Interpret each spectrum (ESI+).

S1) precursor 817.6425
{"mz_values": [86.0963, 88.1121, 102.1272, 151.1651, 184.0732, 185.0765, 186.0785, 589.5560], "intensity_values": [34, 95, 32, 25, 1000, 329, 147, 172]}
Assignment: Composition C45H90N2O8P+; not identified further. Another ion of the same compound would help confirm this. It comes off at 948 s. Energy setting: 30.
Peak formulas, by exact mass: 88.1121 C5H14N+; 184.0732 C5H15NO4P+

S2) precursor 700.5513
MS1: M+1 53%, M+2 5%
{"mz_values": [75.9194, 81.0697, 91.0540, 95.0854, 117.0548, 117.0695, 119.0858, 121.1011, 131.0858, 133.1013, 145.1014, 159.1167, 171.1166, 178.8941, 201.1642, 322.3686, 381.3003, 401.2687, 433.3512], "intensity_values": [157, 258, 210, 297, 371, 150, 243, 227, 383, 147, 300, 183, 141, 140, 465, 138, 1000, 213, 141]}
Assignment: Tentative composition C43H74NO6+. It comes off at 937 s. Energy setting: 30.
Peak formulas, by exact mass: 81.0697 C6H9+; 91.0540 C7H7+; 95.0854 C7H11+; 117.0548 C5H9O3+; 117.0695 C9H9+; 119.0858 C9H11+; 121.1011 C9H13+; 131.0858 C10H11+; 133.1013 C10H13+; 145.1014 C11H13+; 159.1167 C12H15+; 171.1166 C13H15+; 201.1642 C15H21+; 381.3003 C23H41O4+; 401.2687 C25H37O4+; 433.3512 C24H49O6+

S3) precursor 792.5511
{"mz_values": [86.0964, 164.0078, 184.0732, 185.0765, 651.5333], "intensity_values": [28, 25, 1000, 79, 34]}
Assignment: Composition C43H80NNaO8P+; not identified further. Another ion of the same compound would help confirm this. It comes off at 905 s. Energy setting: 30.

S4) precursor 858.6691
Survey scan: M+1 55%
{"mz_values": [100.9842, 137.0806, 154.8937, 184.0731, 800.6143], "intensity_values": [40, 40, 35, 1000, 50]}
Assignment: Unassigned. It comes off at 904 s. Energy setting: 30.

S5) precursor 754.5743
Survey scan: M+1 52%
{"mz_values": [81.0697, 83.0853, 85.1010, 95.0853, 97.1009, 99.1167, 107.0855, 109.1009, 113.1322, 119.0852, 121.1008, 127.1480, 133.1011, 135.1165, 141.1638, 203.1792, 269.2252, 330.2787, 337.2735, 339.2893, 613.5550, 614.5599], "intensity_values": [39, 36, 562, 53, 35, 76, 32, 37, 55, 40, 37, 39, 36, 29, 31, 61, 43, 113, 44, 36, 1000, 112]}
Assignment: C43H81NO7P+; most likely C43H80NO7P as [M+H]+. No structure assigned. It comes off at 932 s. Energy setting: 30.
Peak formulas, by exact mass: 85.1010 C6H13+; 95.0853 C7H11+; 99.1167 C7H15+; 113.1322 C8H17+; 203.1792 C15H23+; 269.2252 C20H29+; 330.2787 C22H36NO+; 337.2735 C21H37O3+; 613.5550 C41H73O3+

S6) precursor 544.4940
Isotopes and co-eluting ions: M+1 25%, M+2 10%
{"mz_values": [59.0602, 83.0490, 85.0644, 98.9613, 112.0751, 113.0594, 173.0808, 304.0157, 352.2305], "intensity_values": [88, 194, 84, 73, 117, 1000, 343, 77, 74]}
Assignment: Composition C32H66NO5+; not identified further. It comes off at 951 s. Energy setting: 30.
Peak formulas, by exact mass: 83.0490 C5H7O+; 85.0644 C5H9O+; 113.0594 C6H9O2+; 173.0808 C8H13O4+

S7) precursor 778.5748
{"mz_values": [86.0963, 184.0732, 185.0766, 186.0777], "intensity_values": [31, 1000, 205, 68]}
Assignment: C45H81NO7P+; most likely C45H80NO7P as [M+H]+. No structure assigned. It comes off at 951 s. Energy setting: 30.
Peak formulas, by exact mass: 184.0732 C5H15NO4P+

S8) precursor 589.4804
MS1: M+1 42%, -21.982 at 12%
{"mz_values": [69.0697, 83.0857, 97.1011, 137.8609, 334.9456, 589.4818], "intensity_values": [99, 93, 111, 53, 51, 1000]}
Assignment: Tentative composition C35H66NaO5+. It comes off at 934 s. Energy setting: 30.
Peak formulas, by exact mass: 69.0697 C5H9+; 83.0857 C6H11+; 97.1011 C7H13+; 589.4818 C35H66NaO5+ (precursor)

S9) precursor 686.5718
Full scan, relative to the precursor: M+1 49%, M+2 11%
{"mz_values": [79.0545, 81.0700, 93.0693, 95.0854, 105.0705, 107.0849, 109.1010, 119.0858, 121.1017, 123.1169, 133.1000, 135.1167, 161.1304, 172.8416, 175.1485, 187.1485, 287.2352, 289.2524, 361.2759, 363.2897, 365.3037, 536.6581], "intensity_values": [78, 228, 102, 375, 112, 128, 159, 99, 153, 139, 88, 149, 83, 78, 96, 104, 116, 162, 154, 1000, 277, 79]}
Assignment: Tentative composition C43H76NO5+. It comes off at 932 s. Energy setting: 30.
Peak formulas, by exact mass: 79.0545 C6H7+; 81.0700 C6H9+; 93.0693 C7H9+; 95.0854 C7H11+; 105.0705 C8H9+; 107.0849 C8H11+; 109.1010 C8H13+; 119.0858 C9H11+; 121.1017 C9H13+; 123.1169 C9H15+; 133.1000 C10H13+; 135.1167 C10H15+; 175.1485 C13H19+; 187.1485 C14H19+; 289.2524 C20H33O+; 361.2759 C26H35N+•; 363.2897 C23H39O3+; 365.3037 C23H41O3+

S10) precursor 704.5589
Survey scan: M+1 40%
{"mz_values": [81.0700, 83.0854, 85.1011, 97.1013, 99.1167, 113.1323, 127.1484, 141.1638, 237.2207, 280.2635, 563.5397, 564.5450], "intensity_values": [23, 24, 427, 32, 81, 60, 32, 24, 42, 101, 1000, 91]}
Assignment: C39H79NO7P+; most likely C39H78NO7P as [M+H]+. No structure assigned. It comes off at 926 s. Energy setting: 30.
Peak formulas, by exact mass: 85.1011 C6H13+; 99.1167 C7H15+; 113.1323 C8H17+; 237.2207 C16H29O+; 280.2635 C18H34NO+; 563.5397 C37H71O3+

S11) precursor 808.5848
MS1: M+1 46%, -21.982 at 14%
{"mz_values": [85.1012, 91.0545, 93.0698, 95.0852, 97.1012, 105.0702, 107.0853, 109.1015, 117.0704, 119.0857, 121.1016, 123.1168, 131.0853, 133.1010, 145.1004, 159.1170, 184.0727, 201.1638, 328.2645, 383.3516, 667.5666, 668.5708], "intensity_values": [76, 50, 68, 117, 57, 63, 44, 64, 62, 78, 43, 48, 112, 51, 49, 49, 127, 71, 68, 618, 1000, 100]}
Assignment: Composition C46H83NO8P+; not identified further. It comes off at 947 s. Energy setting: 30.
Peak formulas, by exact mass: 85.1012 C6H13+; 91.0545 C7H7+; 93.0698 C7H9+; 95.0852 C7H11+; 97.1012 C7H13+; 105.0702 C8H9+; 107.0853 C8H11+; 109.1015 C8H13+; 117.0704 C9H9+; 119.0857 C9H11+; 121.1016 C9H13+; 123.1168 C9H15+; 131.0853 C10H11+; 133.1010 C10H13+; 145.1004 C11H13+; 159.1170 C12H15+; 184.0727 C5H15NO4P+; 201.1638 C15H21+; 383.3516 C24H47O3+; 667.5666 C44H75O4+

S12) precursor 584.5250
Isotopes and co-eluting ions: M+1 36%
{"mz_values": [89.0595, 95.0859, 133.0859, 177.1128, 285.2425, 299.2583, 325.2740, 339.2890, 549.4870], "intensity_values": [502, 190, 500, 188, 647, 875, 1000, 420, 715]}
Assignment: Level 3: DG 32:1 | C35H66O5 | [M+NH4]+. Only the total of carbons and double bonds is known. It comes off at 931 s. Energy setting: 30.
Peak formulas, by exact mass: 95.0859 C7H11+; 285.2425 C17H33O3+; 299.2583 C18H35O3+; 325.2740 C20H37O3+; 339.2890 C21H39O3+; 549.4870 C35H65O4+ (loss of H2O + NH3)

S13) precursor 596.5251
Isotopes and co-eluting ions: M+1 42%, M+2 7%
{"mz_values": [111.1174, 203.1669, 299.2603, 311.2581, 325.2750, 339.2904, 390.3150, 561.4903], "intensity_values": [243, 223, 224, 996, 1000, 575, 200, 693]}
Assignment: Composition C36H70NO5+; not identified further. Class: Glycerolipids. It comes off at 905 s. Energy setting: 30.
Peak formulas, by exact mass: 111.1174 C8H15+; 203.1669 C14H21N+•; 299.2603 C21H33N+•; 311.2581 C19H35O3+; 325.2750 C23H35N+•

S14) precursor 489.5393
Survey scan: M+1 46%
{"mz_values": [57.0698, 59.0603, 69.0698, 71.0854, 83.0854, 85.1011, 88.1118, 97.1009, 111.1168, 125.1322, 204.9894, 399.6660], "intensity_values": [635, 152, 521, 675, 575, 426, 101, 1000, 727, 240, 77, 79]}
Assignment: Formula only (level 4): ion C35H69+; adduct uncertain. It comes off at 912 s. Energy setting: 30.
Peak formulas, by exact mass: 57.0698 C4H9+; 69.0698 C5H9+; 71.0854 C5H11+; 83.0854 C6H11+; 85.1011 C6H13+; 97.1009 C7H13+; 111.1168 C8H15+; 125.1322 C9H17+

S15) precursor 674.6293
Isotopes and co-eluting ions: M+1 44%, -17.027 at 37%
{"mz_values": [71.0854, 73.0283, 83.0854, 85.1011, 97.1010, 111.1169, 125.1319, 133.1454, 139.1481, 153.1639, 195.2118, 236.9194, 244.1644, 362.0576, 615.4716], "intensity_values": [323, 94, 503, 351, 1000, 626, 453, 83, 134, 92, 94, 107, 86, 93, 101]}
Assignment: Composition C40H84NO6+; not identified further. Another ion of the same compound would help confirm this. It comes off at 911 s. Energy setting: 30.
Peak formulas, by exact mass: 71.0854 C5H11+; 73.0283 C3H5O2+; 83.0854 C6H11+; 85.1011 C6H13+; 97.1010 C7H13+; 111.1169 C8H15+; 125.1319 C9H17+; 139.1481 C10H19+; 153.1639 C11H21+

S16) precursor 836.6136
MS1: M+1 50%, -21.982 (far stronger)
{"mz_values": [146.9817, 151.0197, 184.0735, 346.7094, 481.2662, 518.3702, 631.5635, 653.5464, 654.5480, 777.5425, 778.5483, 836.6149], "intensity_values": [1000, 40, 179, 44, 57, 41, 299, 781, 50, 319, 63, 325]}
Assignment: Lipid PC 38:2 (C46H88NO8P, [M+Na]+); chains and positions are not fixed. Another ion of the same compound would help confirm this. It comes off at 905 s. Energy setting: 30.
Peak formulas, by exact mass: 146.9817 C2H5NaO4P+; 836.6149 C46H88NNaO8P+ (precursor)

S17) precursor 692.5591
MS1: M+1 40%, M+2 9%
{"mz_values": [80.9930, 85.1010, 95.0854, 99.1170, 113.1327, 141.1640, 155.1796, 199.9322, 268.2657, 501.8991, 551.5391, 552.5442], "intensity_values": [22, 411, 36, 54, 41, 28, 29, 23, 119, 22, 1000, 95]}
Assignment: Composition C38H79NO7P+; not identified further. It comes off at 952 s. Energy setting: 30.
Peak formulas, by exact mass: 85.1010 C6H13+; 99.1170 C7H15+; 113.1327 C8H17+; 551.5391 C36H71O3+

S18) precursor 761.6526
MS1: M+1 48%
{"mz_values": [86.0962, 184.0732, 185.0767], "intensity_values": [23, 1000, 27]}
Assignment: C43H90N2O6P+; most likely C43H89N2O6P as [M+H]+. No structure assigned. Class: Sphingolipids. It comes off at 944 s. Energy setting: 30.
Peak formulas, by exact mass: 184.0732 C5H15NO4P+

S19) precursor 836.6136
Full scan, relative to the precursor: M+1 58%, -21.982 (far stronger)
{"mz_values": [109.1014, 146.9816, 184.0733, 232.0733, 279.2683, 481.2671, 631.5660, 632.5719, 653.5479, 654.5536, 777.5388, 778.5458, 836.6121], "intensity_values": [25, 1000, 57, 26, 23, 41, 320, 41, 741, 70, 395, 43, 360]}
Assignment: Lipid PC 38:2 (C46H88NO8P, [M+Na]+); chains and positions are not fixed. Another ion of the same compound would help confirm this. It comes off at 938 s. Energy setting: 30.
Peak formulas, by exact mass: 146.9816 C2H5NaO4P+; 481.2671 C24H43NaO6P+; 631.5660 C41H75O4+; 777.5388 C43H79NaO8P+ (loss of C3H9N); 836.6121 C46H88NNaO8P+ (precursor)

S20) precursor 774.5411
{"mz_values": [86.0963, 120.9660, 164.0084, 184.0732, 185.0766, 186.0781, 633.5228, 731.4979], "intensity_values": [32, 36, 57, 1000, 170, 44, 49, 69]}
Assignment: Composition C43H78NNaO7P+; not identified further. Another ion of the same compound would help confirm this. It comes off at 911 s. Energy setting: 30.
Peak formulas, by exact mass: 164.0084 C2H8NNaO4P+; 731.4979 C41H73NaO7P+ (loss of C2H5N)

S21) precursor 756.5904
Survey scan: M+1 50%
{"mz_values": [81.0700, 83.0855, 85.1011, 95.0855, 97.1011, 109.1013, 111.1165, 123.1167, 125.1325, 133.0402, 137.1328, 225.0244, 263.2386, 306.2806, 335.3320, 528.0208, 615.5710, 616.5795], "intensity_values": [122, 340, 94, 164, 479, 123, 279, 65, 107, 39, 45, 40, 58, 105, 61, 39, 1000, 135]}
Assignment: C43H83NO7P+; most likely C43H82NO7P as [M+H]+. No structure assigned. It comes off at 939 s. Energy setting: 30.
Peak formulas, by exact mass: 81.0700 C6H9+; 83.0855 C6H11+; 85.1011 C6H13+; 95.0855 C7H11+; 97.1011 C7H13+; 109.1013 C8H13+; 111.1165 C8H15+; 123.1167 C9H15+; 125.1325 C9H17+; 137.1328 C10H17+; 615.5710 C41H75O3+; 616.5795 C37H79NO3P+

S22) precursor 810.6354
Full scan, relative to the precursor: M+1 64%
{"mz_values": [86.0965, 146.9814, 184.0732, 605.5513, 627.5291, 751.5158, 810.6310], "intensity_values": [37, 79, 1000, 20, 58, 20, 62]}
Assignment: Composition C47H89NO7P+; not identified further. It comes off at 903 s. Energy setting: 30.
Peak formulas, by exact mass: 184.0732 C5H15NO4P+; 810.6310 C47H89NO7P+ (precursor)

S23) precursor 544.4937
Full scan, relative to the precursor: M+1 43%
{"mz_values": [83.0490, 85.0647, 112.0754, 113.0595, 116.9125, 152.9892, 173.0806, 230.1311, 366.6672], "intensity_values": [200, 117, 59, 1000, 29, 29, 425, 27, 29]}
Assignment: Composition C32H66NO5+; not identified further. It comes off at 923 s. Energy setting: 30.
Peak formulas, by exact mass: 83.0490 C5H7O+; 85.0647 C5H9O+; 113.0595 C6H9O2+; 173.0806 C8H13O4+

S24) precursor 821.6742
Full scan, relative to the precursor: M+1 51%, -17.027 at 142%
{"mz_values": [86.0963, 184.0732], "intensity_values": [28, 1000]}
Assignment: Composition C45H94N2O8P+; not identified further. Class: Glycerophospholipids. It comes off at 930 s. Energy setting: 30.
Peak formulas, by exact mass: 184.0732 C5H15NO4P+

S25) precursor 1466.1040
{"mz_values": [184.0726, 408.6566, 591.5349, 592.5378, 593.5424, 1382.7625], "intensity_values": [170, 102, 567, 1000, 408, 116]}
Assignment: Not annotated. It comes off at 922 s. Energy setting: 30.

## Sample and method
Source: Caenorhabditis elegans
Mass spectrometer: Thermo Orbitrap ID-X Tribrid
Genotype: wild type
Method: positive mode lipidomics, C18
Material: whole worms (day 1 adults)
Time: day 1 adult
Medium: NGM plates with OP50, 51 mM NaCl
Sample metadata: sample source: C.Elegans tissue
Data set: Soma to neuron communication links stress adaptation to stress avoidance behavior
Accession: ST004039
